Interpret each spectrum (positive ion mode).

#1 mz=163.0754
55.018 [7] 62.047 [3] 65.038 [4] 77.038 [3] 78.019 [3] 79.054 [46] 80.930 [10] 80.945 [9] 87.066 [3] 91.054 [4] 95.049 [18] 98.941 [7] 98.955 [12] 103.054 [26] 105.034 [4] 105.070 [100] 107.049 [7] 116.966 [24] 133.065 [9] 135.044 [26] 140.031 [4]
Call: Fragment formulas: 135.044 C8H7O2+, 133.065 C9H9O+, 105.070 C8H9+, 103.054 C8H7+, 95.049 C6H7O+, 79.054 C6H7+. Ion formula C10H11O2+; adduct and structure open. (p = 1.00). tR 9.3 min.
Structure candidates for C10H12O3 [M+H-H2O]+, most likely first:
- 1-(3,4-Methylenedioxyphenyl)-propane-1-ol, CCC(O)c1ccc2c(c1)OCO2: 0.18
- something else: 0.82

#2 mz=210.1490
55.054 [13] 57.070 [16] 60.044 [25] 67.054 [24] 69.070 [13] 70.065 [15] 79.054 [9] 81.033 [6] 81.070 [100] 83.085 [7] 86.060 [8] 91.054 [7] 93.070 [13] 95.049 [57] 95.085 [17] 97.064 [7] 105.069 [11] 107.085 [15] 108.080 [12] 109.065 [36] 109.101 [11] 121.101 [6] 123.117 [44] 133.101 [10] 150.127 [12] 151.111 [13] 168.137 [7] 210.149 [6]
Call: Fragments: 123.117 C9H15+, 95.049 C6H7O+, 81.070 C6H9+. Ion formula C12H20NO2+; adduct and structure open. (p = 1.00). tR 9.3 min.

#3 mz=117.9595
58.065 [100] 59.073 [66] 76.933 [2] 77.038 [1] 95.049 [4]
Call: Unknown. tR 9.3 min.

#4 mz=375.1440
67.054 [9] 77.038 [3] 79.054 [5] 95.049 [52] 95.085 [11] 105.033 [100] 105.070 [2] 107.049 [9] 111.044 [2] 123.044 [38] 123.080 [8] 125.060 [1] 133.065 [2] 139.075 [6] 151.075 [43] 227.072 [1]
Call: Fragments: 151.075 C9H11O2+, 123.044 C7H7O2+, 105.033 C7H5O+, 95.049 C6H7O+. Ion formula C20H23O7+; adduct and structure open. Class: Benzene and substituted derivatives. (p = 0.99). tR 9.3 min.
Structure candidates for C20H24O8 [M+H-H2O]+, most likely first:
- CCOC1C=CC(OC(C)=O)C(OC(C)=O)C1(O)COC(=O)c1ccccc1: 0.28
- something else: 0.72

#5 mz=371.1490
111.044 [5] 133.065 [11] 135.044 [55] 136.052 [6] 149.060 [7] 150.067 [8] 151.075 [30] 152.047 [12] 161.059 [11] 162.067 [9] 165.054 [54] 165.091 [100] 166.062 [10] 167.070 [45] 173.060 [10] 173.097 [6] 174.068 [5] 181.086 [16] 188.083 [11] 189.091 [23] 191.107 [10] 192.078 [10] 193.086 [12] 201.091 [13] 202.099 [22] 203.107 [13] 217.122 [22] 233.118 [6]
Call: Assigned ions: 189.091 C12H13O2+, 167.070 C9H11O3+, 165.091 C10H13O2+, 165.054 C9H9O3+, 151.075 C9H11O2+, 135.044 C8H7O2+. Ion formula C21H23O6+; adduct and structure open. (p = 1.00). tR 9.4 min.

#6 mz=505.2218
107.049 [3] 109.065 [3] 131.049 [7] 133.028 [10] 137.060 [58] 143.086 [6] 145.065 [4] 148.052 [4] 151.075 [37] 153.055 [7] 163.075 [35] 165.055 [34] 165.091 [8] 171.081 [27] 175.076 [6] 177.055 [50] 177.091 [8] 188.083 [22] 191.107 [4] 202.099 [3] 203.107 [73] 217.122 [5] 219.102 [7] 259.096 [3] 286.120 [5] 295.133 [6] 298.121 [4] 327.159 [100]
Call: Assigned ions: 327.159 C20H23O4+, 203.107 C13H15O2+, 137.060 C8H9O2+. Ion formula C30H33O7+; adduct and structure open. (p = 0.94). tR 9.4 min.

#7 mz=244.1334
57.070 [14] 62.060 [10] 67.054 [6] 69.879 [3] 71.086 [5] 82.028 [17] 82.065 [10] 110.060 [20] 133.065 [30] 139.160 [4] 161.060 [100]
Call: Assigned ions: 161.060 C10H9O2+, 133.065 C9H9O+, 110.060 C6H8NO+, 82.028 C4H4NO+. Likely formula C15H17NO2 ([M+H]+, ion C15H18NO2+). Class: Cinnamic acids and derivatives. (p = 0.84). tR 9.4 min.
Structure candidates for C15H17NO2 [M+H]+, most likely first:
- N-ethyl-3-(4-methoxyphenyl)-N-prop-2-ynylprop-2-enamide, C#CCN(CC)C(=O)C=Cc1ccc(OC)cc1: 0.18
- COc1ccc(C=CC(=O)N2C=CCCC2)cc1 (in silico): 0.04
- something else: 0.78

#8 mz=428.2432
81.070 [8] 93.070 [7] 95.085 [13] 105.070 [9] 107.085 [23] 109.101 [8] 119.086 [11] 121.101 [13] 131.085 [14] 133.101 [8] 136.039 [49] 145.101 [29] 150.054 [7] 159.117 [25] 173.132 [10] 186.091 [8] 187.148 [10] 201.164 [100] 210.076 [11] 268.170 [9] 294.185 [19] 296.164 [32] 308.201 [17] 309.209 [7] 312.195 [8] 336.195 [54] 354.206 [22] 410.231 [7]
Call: Fragments: 336.195 C22H26NO2+, 201.164 C15H21+, 136.039 C7H6NO2+. Ion formula C25H34NO5+; adduct and structure open. (p = 0.99). tR 9.4 min.

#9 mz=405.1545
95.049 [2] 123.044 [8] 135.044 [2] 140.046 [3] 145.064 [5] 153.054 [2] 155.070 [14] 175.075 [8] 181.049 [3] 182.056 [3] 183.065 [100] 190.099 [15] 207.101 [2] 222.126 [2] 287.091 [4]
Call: Main product ions: 287.091 C16H15O5+, 183.065 C9H11O4+, 175.075 C11H11O2+, 155.070 C8H11O3+, 145.064 C10H9O+, 123.044 C7H7O2+. Best ion formula, uncertain: C21H25O8+. (p = 0.75). tR 9.5 min.

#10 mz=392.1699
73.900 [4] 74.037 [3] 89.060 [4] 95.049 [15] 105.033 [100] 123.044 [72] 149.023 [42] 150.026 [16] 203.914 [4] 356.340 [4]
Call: Main product ions: 149.023 C8H5O3+, 123.044 C7H7O2+, 105.033 C7H5O+, 95.049 C6H7O+. Ion formula C20H26NO7+; adduct and structure open. Class: Benzene and substituted derivatives. (p = 0.98). tR 9.5 min.

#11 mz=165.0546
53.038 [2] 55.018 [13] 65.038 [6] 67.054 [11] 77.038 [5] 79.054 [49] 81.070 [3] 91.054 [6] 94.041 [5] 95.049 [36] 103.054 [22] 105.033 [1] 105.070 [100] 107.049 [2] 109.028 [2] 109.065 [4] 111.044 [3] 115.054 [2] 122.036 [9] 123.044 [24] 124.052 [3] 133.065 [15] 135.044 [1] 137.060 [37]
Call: Assigned ions: 137.060 C8H9O2+, 123.044 C7H7O2+, 95.049 C6H7O+, 79.054 C6H7+. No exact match. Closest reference: 1-acetyl-2,4-dimethoxybenzene, COc1ccc(C(C)=O)c(OC)c1 ([M+H-H2O]+ 163.0754), shifted by +1.9793 (+O -CH2). That gives C9H9O3+. Treat the relationship as a lead only. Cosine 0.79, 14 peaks. tR 9.6 min.

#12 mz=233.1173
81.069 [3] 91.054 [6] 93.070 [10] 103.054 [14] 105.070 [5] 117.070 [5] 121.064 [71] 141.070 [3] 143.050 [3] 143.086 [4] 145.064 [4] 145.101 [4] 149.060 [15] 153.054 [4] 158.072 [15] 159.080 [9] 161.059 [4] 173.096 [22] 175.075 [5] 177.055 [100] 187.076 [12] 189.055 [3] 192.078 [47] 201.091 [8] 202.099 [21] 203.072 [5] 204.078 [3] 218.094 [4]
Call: Assigned ions: 177.055 C10H9O3+, 173.096 C12H13O+, 149.060 C9H9O2+, 121.064 C8H9O+. Ion formula C14H17O3+; adduct and structure open. (p = 1.00). tR 9.6 min.

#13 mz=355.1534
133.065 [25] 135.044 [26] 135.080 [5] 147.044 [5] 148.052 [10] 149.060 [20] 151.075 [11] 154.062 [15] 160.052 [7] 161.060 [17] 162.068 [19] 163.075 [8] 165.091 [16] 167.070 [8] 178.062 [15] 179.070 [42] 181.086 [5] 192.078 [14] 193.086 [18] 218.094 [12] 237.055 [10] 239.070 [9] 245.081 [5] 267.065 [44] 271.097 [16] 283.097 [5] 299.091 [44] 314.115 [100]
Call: Likely formula C21H22O5 ([M+H]+, ion C21H23O5+). (p = 0.76). tR 9.6 min.

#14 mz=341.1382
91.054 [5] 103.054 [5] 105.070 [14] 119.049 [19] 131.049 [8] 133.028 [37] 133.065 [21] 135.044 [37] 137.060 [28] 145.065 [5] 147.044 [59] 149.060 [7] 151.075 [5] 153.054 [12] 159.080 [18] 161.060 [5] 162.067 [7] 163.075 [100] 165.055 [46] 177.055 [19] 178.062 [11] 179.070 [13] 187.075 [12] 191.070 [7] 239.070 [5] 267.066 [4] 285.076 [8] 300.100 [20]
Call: Main product ions: 165.055 C9H9O3+, 163.075 C10H11O2+, 147.044 C9H7O2+, 137.060 C8H9O2+, 135.044 C8H7O2+, 133.028 C8H5O2+. Ion formula C20H21O5+; adduct and structure open. (p = 1.00). tR 9.7 min.

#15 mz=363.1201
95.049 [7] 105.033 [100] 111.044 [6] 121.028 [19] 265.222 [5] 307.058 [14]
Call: Ion formula C20H20NaO5+; adduct and structure open. This ion alone may not settle the call. (p = 0.98). tR 9.7 min.

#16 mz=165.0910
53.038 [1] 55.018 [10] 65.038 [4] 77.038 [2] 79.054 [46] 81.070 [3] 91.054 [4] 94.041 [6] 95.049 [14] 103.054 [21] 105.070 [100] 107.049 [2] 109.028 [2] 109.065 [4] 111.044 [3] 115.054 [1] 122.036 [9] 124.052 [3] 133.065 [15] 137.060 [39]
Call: Ion formula C10H13O2+; adduct and structure open. Class: Phenols. (p = 1.00). tR 9.8 min.

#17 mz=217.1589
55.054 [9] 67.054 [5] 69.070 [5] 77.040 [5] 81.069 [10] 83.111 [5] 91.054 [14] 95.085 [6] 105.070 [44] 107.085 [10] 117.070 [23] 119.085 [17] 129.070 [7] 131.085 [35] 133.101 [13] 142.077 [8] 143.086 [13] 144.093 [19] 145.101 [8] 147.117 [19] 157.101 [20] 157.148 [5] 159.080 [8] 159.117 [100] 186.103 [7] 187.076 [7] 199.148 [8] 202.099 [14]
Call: Assigned ions: 159.117 C12H15+, 131.085 C10H11+, 117.070 C9H9+, 105.070 C8H9+. Ion formula C15H21O+; adduct and structure open. (p = 1.00). tR 9.9 min.

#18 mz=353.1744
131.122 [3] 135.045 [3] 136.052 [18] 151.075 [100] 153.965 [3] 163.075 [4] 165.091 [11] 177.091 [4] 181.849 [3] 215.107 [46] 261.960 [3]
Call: Fragment formulas: 177.091 C11H13O2+, 165.091 C10H13O2+, 151.075 C9H11O2+. Ion formula C22H25O4+; adduct and structure open. (p = 0.99). tR 9.9 min.

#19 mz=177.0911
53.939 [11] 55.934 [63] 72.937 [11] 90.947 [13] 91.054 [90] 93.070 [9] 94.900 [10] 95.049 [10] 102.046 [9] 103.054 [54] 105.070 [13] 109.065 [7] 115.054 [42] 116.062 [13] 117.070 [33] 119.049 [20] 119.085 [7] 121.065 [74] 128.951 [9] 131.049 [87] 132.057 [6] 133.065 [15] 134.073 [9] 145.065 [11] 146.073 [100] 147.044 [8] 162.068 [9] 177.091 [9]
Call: Peaks explained: 131.049 C9H7O+, 121.065 C8H9O+, 103.054 C8H7+, 91.054 C7H7+. Ion formula C11H13O2+; adduct and structure open. (p = 1.00). tR 9.9 min.

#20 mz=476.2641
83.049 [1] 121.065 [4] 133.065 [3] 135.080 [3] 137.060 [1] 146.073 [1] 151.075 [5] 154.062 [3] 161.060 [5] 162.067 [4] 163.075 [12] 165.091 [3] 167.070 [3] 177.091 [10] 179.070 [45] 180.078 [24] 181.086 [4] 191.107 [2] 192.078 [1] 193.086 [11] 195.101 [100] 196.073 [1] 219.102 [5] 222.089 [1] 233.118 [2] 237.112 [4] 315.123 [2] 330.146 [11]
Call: Fragments: 195.101 C11H15O3+, 179.070 C10H11O3+. Likely formula C26H34O7 ([M+NH4]+, ion C26H38NO7+). (p = 0.92). tR 10.0 min.

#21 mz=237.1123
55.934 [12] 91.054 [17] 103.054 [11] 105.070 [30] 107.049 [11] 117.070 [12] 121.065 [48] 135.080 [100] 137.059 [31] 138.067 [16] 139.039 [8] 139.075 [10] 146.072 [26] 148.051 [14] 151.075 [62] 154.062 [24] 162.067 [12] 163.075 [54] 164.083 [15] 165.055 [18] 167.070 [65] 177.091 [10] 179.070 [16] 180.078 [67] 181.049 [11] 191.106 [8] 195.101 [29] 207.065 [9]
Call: Peaks explained: 167.070 C9H11O3+, 163.075 C10H11O2+, 151.075 C9H11O2+, 135.080 C9H11O+. Likely formula C13H16O4 ([M+H]+, ion C13H17O4+). (p = 0.98). tR 10.0 min.

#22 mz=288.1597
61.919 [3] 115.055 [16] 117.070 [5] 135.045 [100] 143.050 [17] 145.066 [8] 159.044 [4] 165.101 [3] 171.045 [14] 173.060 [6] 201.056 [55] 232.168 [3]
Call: Unassigned. tR 10.0 min.

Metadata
Source: Piper
Mass spectrometer: Orbitrap ID-X
Preparation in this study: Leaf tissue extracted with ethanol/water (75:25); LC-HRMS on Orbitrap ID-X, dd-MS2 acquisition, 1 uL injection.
Extract: ethanol/water 75:25
Method: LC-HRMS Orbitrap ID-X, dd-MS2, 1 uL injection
Material: leaf
Study: Piper Plants LC-HRMS Screening
Accession: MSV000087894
